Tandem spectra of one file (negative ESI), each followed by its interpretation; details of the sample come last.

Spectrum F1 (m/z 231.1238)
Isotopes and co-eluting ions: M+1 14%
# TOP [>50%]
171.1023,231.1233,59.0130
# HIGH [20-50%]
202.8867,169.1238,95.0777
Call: Ion formula C11H19O5-; adduct and structure open. Elutes at 38 s. Collision energy 57.
Fragment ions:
- 169.1238 = C10H17O2- (loss of CH2O3)
- 171.1023 = C9H15O3- (loss of C2H4O2)
- 231.1233 = precursor

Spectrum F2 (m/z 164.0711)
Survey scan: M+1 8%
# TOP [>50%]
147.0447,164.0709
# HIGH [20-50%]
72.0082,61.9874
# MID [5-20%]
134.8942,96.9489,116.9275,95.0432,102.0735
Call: Ion formula C9H10NO2-; adduct and structure open. Elutes at 208 s. Collision energy 57.
Fragment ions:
- 147.0447 = C9H7O2- (loss of NH3)
- 164.0709 = precursor

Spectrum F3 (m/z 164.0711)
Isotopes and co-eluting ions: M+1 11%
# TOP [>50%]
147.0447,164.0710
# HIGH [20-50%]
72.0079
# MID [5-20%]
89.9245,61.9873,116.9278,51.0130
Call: Ion formula C9H10NO2-; adduct and structure open. Likely class: Carboxylic acids and derivatives. Elutes at 226 s. Collision energy 57.
Fragment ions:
- 147.0447 = C9H7O2- (loss of NH3)
- 164.0710 = precursor

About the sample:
Mass spectrometer: Thermo Q Exactive HF hybrid Orbitrap
Study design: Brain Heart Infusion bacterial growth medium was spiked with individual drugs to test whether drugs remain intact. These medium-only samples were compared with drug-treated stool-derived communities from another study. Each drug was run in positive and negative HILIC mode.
Run type: blank
Dataset: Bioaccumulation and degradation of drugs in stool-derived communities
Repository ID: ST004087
